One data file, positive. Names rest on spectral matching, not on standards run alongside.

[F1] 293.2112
81.070 100 C6H9+
107.086 90 C8H11+
95.086 80 C7H11+
67.055 71 C5H7+
93.070 65 C7H9+
119.086 59 C9H11+
69.070 56 C5H9+
79.055 53 C6H7+
133.101 53
105.070 52 C8H9+
55.055 51 C4H7+
121.101 48
95.050 44 C6H7O+
83.086 43 C6H11+
109.101 40 C8H13+
275.201 38 C18H27O2+
147.117 37 C11H15+
91.055 37 C7H7+
97.102 34 C7H13+
149.096 34 C10H13O+
109.065 31 C7H9O+
137.096 31 C9H13O+
131.086 30 C10H11+
125.096 28 C8H13O+
145.101 28 C11H13+
97.065 25 C6H9O+
159.117 24 C12H15+
123.081 23 C8H11O+
151.112 21 C10H15O+
135.117 20
163.111 20 C11H15O+
83.050 18 C5H7O+
276.204 18
111.081 17 C7H11O+
55.019 16 C3H3O+
135.081 16 C9H11O+
Identity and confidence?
Lipid FA 18:3;O2 (C18H30O4, [M+H-H2O]+), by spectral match. Belongs to fatty acid. Retention 4.6 min.

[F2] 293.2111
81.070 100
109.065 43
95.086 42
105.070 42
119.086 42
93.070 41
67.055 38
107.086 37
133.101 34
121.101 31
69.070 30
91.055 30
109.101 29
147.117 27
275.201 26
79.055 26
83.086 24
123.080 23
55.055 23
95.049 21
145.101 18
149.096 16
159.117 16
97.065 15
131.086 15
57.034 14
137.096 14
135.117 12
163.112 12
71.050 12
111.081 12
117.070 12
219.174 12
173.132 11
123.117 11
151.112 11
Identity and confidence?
Unassigned. Retention 4.6 min.

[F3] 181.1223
135.117 100
93.070 89 C7H9+
181.122 84 C11H17O2+ (precursor)
121.101 77
116.972 75
67.055 75 C5H7+
81.070 67 C6H9+
107.086 67 C8H11+
79.055 66 C6H7+
83.050 46
163.112 46 C11H15O+
81.034 39
145.101 37 C11H13+
69.071 31 C5H9+
119.086 30 C9H11+
95.086 28 C7H11+
97.065 27 C6H9O+
91.055 27 C7H7+
71.013 25
55.055 20 C4H7+
57.034 18
83.086 17
121.065 15 C8H9O+
95.050 15 C6H7O+
131.001 12
137.096 12
139.988 12
109.102 12 C8H13+
136.120 11
97.102 11
85.066 11
117.070 9
105.070 9 C8H9+
71.050 8
107.049 8 C7H7O+
111.081 8 C7H11O+
Identity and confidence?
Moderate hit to Dihydroactinidiolide, CC12CCCC(C)(C)C1=CC(=O)O2; C11H16O2 as [M+H]+. The formula is firmer than the structure. Class: Benzofurans. Retention 4.7 min.

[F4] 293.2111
81.070 100 C6H9+
67.055 53 C5H7+
93.070 51 C7H9+
95.086 50 C7H11+
95.050 49 C6H7O+
133.101 47
105.070 47 C8H9+
275.200 43 C18H27O2+
119.086 42 C9H11+
109.065 42 C7H9O+
107.086 39 C8H11+
147.117 38 C11H15+
69.070 36 C5H9+
79.055 35 C6H7+
91.055 33 C7H7+
149.096 33 C10H13O+
109.101 32 C8H13+
121.101 29
97.065 27 C6H9O+
137.096 25 C9H13O+
55.055 25 C4H7+
123.081 25 C8H11O+
83.086 23 C6H11+
145.101 23 C11H13+
159.117 22 C12H15+
163.112 22 C11H15O+
83.050 19 C5H7O+
131.085 18 C10H11+
123.117 15 C9H15+
107.049 15 C7H7O+
173.132 15
151.112 14 C10H15O+
135.117 13
97.102 13 C7H13+
55.018 13 C3H3O+
125.096 13 C8H13O+
Best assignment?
C18H30O4, seen as [M+H-H2O]+: FA 18:3;O2. Retention 4.7 min.

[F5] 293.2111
81.070 100 C6H9+
95.086 57 C7H11+
67.055 55 C5H7+
93.070 46 C7H9+
107.086 46 C8H11+
95.049 41 C6H7O+
133.101 40
69.070 39 C5H9+
105.070 38 C8H9+
119.086 38 C9H11+
121.101 36
109.101 35 C8H13+
79.055 34 C6H7+
55.055 32 C4H7+
109.065 31 C7H9O+
275.200 30 C18H27O2+
91.055 29 C7H7+
149.096 29 C10H13O+
147.117 28 C11H15+
83.086 27 C6H11+
83.050 23 C5H7O+
97.065 23 C6H9O+
123.081 22 C8H11O+
131.086 22 C10H11+
135.117 19
137.096 17 C9H13O+
145.101 17 C11H13+
163.112 16 C11H15O+
55.019 16 C3H3O+
159.117 16 C12H15+
97.102 15 C7H13+
276.203 14
125.096 13 C8H13O+
111.081 13 C7H11O+
123.117 12 C9H15+
173.133 11
Which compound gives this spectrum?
C18H30O4, seen as [M+H-H2O]+: FA 18:3;O2. The places of the oxygens and of any double bond are not determined. Class: fatty acid. Retention 4.7 min.

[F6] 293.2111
81.070 100 C6H9+
95.086 42 C7H11+
119.086 41 C9H11+
109.065 39 C7H9O+
67.055 37 C5H7+
107.086 36 C8H11+
133.101 34
275.200 34 C18H27O2+
147.117 33 C11H15+
93.070 33 C7H9+
69.071 32 C5H9+
105.070 31 C8H9+
109.101 28 C8H13+
79.055 26 C6H7+
55.055 24 C4H7+
91.055 24 C7H7+
145.101 21 C11H13+
121.101 21
131.085 21 C10H11+
149.096 21 C10H13O+
95.050 19 C6H7O+
83.086 18 C6H11+
123.081 17 C8H11O+
137.096 15 C9H13O+
159.117 15 C12H15+
163.112 12 C11H15O+
97.065 12 C6H9O+
123.117 12 C9H15+
83.050 12
151.112 12 C10H15O+
135.117 12
55.018 11 C3H3O+
173.133 11 C13H17+
135.080 10 C9H11O+
117.070 9 C9H9+
293.212 9 C18H29O3+ (precursor)
What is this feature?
Lipid FA 18:2;O3 (C18H32O5, [M+H-2H2O]+), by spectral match. Only the carbons, unsaturation and extra oxygens of the chain are known. Retention 4.7 min.

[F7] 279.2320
81.070 100 C6H9+
95.086 84 C7H11+
67.055 75 C5H7+
85.102 42 C6H13+
109.101 39 C8H13+
71.086 37 C5H11+
113.096 29 C7H13O+
99.081 26 C6H11O+
93.070 21 C7H9+
149.023 21
107.086 20 C8H11+
123.117 19 C9H15+
147.117 18 C11H15+
69.070 18 C5H9+
133.101 17
121.101 16
91.055 15 C7H7+
57.071 14 C4H9+
63.935 13
83.086 13 C6H11+
149.132 13 C11H17+
137.133 12 C10H17+
279.233 12 C18H31O2+ (precursor)
135.117 11
55.055 11 C4H7+
79.055 10 C6H7+
165.127 9 C11H17O+
173.132 9
105.070 9 C8H9+
131.085 8 C10H11+
119.086 7 C9H11+
97.101 7 C7H13+
97.065 7 C6H9O+
96.089 6
159.117 6
82.074 5
Identity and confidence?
FA 18:2;O, C18H32O3, [M+H-H2O]+ (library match). Only the carbons, unsaturation and extra oxygens of the chain are known. Belongs to fatty acid. Retention 4.8 min.

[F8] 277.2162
93.070 100 C7H9+
277.216 85 C18H29O2+ (precursor)
107.086 74 C8H11+
81.070 60 C6H9+
135.117 57
67.055 56 C5H7+
121.101 50
79.055 50 C6H7+
95.086 42 C7H11+
149.132 33 C11H17+
109.101 32 C8H13+
119.086 25 C9H11+
105.070 25 C8H9+
133.101 25
69.070 25 C5H9+
55.055 23 C4H7+
147.117 22 C11H15+
83.086 20 C6H11+
161.132 16 C12H17+
91.055 16 C7H7+
97.102 13 C7H13+
259.206 13 C18H27O+
163.148 13 C12H19+
151.112 12 C10H15O+
57.071 11 C4H9+
123.117 10 C9H15+
95.049 10 C6H7O+
71.086 10 C5H11+
97.065 10 C6H9O+
145.101 10 C11H13+
175.148 8 C13H19+
171.116 8
131.086 8 C10H11+
55.019 7
99.081 7 C6H11O+
137.096 7
What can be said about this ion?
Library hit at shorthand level: FA 18:4 | C18H28O2 | [M+H]+. Retention 4.9 min.

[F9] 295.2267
81.071 100 C6H9+
67.055 97 C5H7+
93.071 84 C7H9+
95.086 79 C7H11+
107.086 60 C8H11+
69.071 53 C5H9+
79.055 51 C6H7+
109.102 51 C8H13+
55.055 47 C4H7+
97.102 46 C7H13+
83.086 43 C6H11+
121.102 41
277.217 37 C18H29O2+
133.101 35
135.117 34
91.055 32 C7H7+
119.086 31 C9H11+
63.935 31
137.096 31 C9H13O+
111.081 29
105.071 27 C8H9+
125.097 27 C8H13O+
95.050 27 C6H7O+
147.117 24 C11H15+
83.050 22 C5H7O+
151.112 22 C10H15O+
139.112 22
55.019 21
161.133 21 C12H17+
97.066 21 C6H9O+
71.086 21 C5H11+
149.133 16 C11H17+
57.071 16 C4H9+
123.117 16 C9H15+
99.081 15 C6H11O+
165.128 15 C11H17O+
Which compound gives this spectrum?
C18H30O3, seen as [M+H]+: FA 18:3;O. Retention 4.9 min.

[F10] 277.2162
93.070 100 C7H9+
107.086 68 C8H11+
81.071 65 C6H9+
111.081 64 C7H11O+
135.117 52
67.055 49 C5H7+
79.055 48 C6H7+
277.217 48 C18H29O2+ (precursor)
121.102 47
95.086 45 C7H11+
133.101 41
55.055 35 C4H7+
83.086 33 C6H11+
69.071 32 C5H9+
109.102 31 C8H13+
149.133 31 C11H17+
147.117 30 C11H15+
119.086 30 C9H11+
55.019 28 C3H3O+
91.055 26 C7H7+
105.070 26 C8H9+
161.133 18 C12H17+
71.086 16 C5H11+
99.081 13
123.118 13 C9H15+
95.050 12 C6H7O+
151.112 11 C10H15O+
163.149 11 C12H19+
165.128 10 C11H17O+
131.086 10 C10H11+
97.102 10
163.112 10 C11H15O+
57.071 10 C4H9+
125.096 9
145.102 9 C11H13+
97.065 9 C6H9O+
What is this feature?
C18H28O2, seen as [M+H]+: FA 18:4. (fatty acid) Possibly an in-source product of F9. Retention 5.0 min.

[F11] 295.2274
111.081 100 C7H11O+
81.071 93 C6H9+
67.055 70 C5H7+
93.071 69 C7H9+
95.086 63 C7H11+
83.086 59 C6H11+
55.055 55 C4H7+
133.102 52
107.086 47 C8H11+
55.019 45 C3H3O+
69.071 43 C5H9+
79.055 39 C6H7+
109.101 35 C8H13+
121.102 34
119.086 31 C9H11+
135.117 30
71.086 29 C5H11+
165.128 29 C11H17O+
151.112 28 C10H15O+
97.102 27 C7H13+
91.055 27 C7H7+
105.071 27 C8H9+
95.050 26 C6H7O+
147.117 25 C11H15+
277.217 25 C18H29O2+
83.050 21 C5H7O+
99.081 20 C6H11O+
57.071 20 C4H9+
149.133 19 C11H17+
125.097 19 C8H13O+
139.112 18 C9H15O+
85.102 17 C6H13+
123.118 16 C9H15+
161.133 16 C12H17+
97.065 16 C6H9O+
131.086 15 C10H11+
What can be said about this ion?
C18H31O3+ fits the precursor and fragments; [M+H]+ of C18H30O3. Structure not assigned. Retention 5.0 min.

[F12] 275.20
133.102 100
105.071 93 C8H9+
275.202 89 C18H27O2+ (precursor)
147.117 81 C11H15+
119.086 80 C9H11+
93.071 57 C7H9+
95.086 45 C7H11+
91.055 44 C7H7+
81.071 43 C6H9+
107.086 42 C8H11+
145.102 35 C11H13+
135.118 35
121.102 31
131.086 30 C10H11+
79.055 30 C6H7+
69.071 30 C5H9+
161.133 29 C12H17+
67.055 26 C5H7+
55.055 24 C4H7+
109.102 19 C8H13+
173.133 19 C13H17+
135.081 17 C9H11O+
149.097 17 C10H13O+
159.118 17 C12H15+
83.086 13 C6H11+
163.112 13 C11H15O+
109.065 11 C7H9O+
257.191 7 C18H25O+
66.002 6
117.071 6 C9H9+
71.050 6
134.105 6
239.181 5
171.118 5 C13H15+
175.149 5
175.113 5
Best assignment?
C18H28O3, seen as [M+H-H2O]+: FA 18:4;O. Retention 5.0 min.

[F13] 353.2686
81.070 100 C6H9+
95.086 72 C7H11+
67.055 64 C5H7+
109.101 52 C8H13+
121.101 48
107.086 44 C8H11+
135.117 44
93.070 42 C7H9+
123.117 30 C9H15+
149.132 30 C11H17+
261.221 28 C18H29O+
79.055 22 C6H7+
103.076 21
145.101 19 C11H13+
133.101 19
119.086 19 C9H11+
173.132 18 C13H17+
159.117 18 C12H15+
147.117 18 C11H15+
131.085 17 C10H11+
163.148 16 C12H19+
69.070 16 C5H9+
161.132 14 C12H17+
105.070 13 C8H9+
83.086 12 C6H11+
91.054 12 C7H7+
187.148 12 C14H19+
57.034 10 C3H5O+
137.132 9 C10H17+
55.055 8 C4H7+
117.070 8 C9H9+
59.050 8 C3H7O+
243.211 8 C18H27+
97.065 7
57.070 6 C4H9+
87.045 4
What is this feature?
[M+H]+ of MG 18:3, C21H36O4; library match, given at the level the spectrum supports. Retention 5.1 min.

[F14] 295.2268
81.070 100 C6H9+
93.070 82 C7H9+
95.086 79 C7H11+
107.086 69 C8H11+
69.071 67 C5H9+
67.055 64 C5H7+
109.101 60 C8H13+
55.055 55 C4H7+
121.101 55
111.081 54
83.086 50 C6H11+
119.086 47 C9H11+
95.049 39 C6H7O+
79.055 38 C6H7+
135.117 38
97.101 36 C7H13+
133.101 32
105.070 31 C8H9+
71.086 28 C5H11+
91.054 28 C7H7+
57.070 27 C4H9+
99.081 26 C6H11O+
151.112 26 C10H15O+
147.116 26 C11H15+
149.132 26 C11H17+
254.282 25
218.868 24
139.111 24
123.117 24 C9H15+
277.215 24
137.096 23 C9H13O+
55.018 15
85.102 15 C6H13+
145.101 14 C11H13+
131.086 12 C10H11+
165.126 12
What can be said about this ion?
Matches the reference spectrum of FA 18:3;O: C18H30O3, ion [M+H]+. Retention 5.1 min.

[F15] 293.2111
293.211 100 C18H29O3+ (precursor)
275.200 99 C18H27O2+
133.101 67
81.070 56 C6H9+
105.070 54 C8H9+
93.070 51 C7H9+
69.070 47 C5H9+
107.086 45 C8H11+
147.116 44 C11H15+
145.101 42 C11H13+
95.086 42 C7H11+
119.085 37 C9H11+
67.055 34 C5H7+
151.111 32 C10H15O+
109.101 30 C8H13+
121.101 29
131.085 27 C10H11+
91.055 27 C7H7+
109.065 26 C7H9O+
79.055 25 C6H7+
135.117 25
159.117 23 C12H15+
55.055 23 C4H7+
95.050 22 C6H7O+
163.112 21 C11H15O+
257.190 20 C18H25O+
276.204 20
161.096 19
121.065 18 C8H9O+
149.096 18 C10H13O+
107.049 17 C7H7O+
83.086 17 C6H11+
83.050 17
123.080 15 C8H11O+
179.106 14
173.132 14 C13H17+
Annotation?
FA 18:2;O3, C18H32O5, [M+H-2H2O]+ (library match). Retention 5.1 min.

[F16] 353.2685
81.070 100 C6H9+
95.086 87 C7H11+
165.054 75
67.055 59 C5H7+
109.101 53 C8H13+
107.086 52 C8H11+
121.101 50
93.070 49 C7H9+
135.117 42
261.221 33 C18H29O+
123.117 32 C9H15+
79.055 25 C6H7+
105.070 25 C8H9+
133.101 25
149.132 24 C11H17+
145.101 24 C11H13+
131.086 21 C10H11+
69.070 21 C5H9+
159.117 20 C12H15+
119.086 20 C9H11+
57.071 10 C4H9+
147.117 10 C11H15+
55.055 10 C4H7+
243.211 10 C18H27+
103.075 10
83.086 9 C6H11+
191.001 9
173.133 9 C13H17+
91.055 9 C7H7+
161.132 8 C12H17+
57.034 8 C3H5O+
137.132 7 C10H17+
189.164 7
201.163 6
154.122 5
100.915 5
What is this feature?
[M+H]+ of MG 18:3, C21H36O4; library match, given at the level the spectrum supports. The chain is known only by its carbons and double bonds. (monoacylglycerol). Retention 5.1 min.

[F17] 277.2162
137.060 100 C8H9O2+
93.070 67 C7H9+
107.086 52 C8H11+
121.101 49
135.117 47
81.070 37 C6H9+
79.055 37 C6H7+
95.086 30 C7H11+
149.132 22 C11H17+
67.055 22 C5H7+
69.070 16 C5H9+
133.101 15
83.086 14 C6H11+
109.101 13 C8H13+
147.117 13 C11H15+
277.216 12 C18H29O2+ (precursor)
55.055 11 C4H7+
119.086 11 C9H11+
111.044 11
105.070 10 C8H9+
109.065 9 C7H9O+
161.133 8 C12H17+
91.055 8 C7H7+
138.062 6
145.101 6 C11H13+
161.096 5
97.102 5 C7H13+
123.117 5 C9H15+
171.117 5
175.112 5
163.112 4
111.080 4 C7H11O+
123.080 4 C8H11O+
131.085 4 C10H11+
151.112 4
83.050 4 C5H7O+
Annotation?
[M+H-H2O]+ of FA 18:3;O, C18H30O3; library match, given at the level the spectrum supports. Class: fatty acid. Retention 5.2 min.

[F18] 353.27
81.070 100 C6H9+
165.054 97
95.086 88 C7H11+
67.055 73 C5H7+
109.101 64 C8H13+
93.070 63 C7H9+
121.101 62
107.086 54 C8H11+
135.117 49
261.221 46 C18H29O+
149.132 40 C11H17+
123.117 31 C9H15+
133.101 30
173.132 29 C13H17+
79.055 28 C6H7+
131.085 28 C10H11+
159.117 27 C12H15+
145.101 24 C11H13+
119.086 24 C9H11+
105.070 21 C8H9+
147.117 20 C11H15+
161.132 20 C12H17+
187.148 16 C14H19+
163.148 16 C12H19+
243.210 14 C18H27+
69.070 14 C5H9+
83.086 12 C6H11+
91.054 12 C7H7+
189.164 10
137.132 10 C10H17+
201.163 9
175.148 8 C13H19+
55.055 8 C4H7+
117.070 8 C9H9+
262.224 7
97.101 7 C7H13+
Best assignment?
Lipid MG 18:3 (C21H36O4, [M+H]+), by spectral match. Class: monoacylglycerol. Retention 5.2 min.

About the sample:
Source: Euphorbiaceae
Instrument: Q-Exactive Plus
Preparation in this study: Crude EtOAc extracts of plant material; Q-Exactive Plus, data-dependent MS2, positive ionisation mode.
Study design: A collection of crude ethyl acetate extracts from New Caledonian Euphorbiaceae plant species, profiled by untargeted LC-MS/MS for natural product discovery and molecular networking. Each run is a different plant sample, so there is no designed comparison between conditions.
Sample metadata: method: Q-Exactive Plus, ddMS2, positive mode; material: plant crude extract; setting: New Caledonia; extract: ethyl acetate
Title: New Caledonian Euphorbiaceae part1
Tags: euphorbiaceae, new-caledonia
Repository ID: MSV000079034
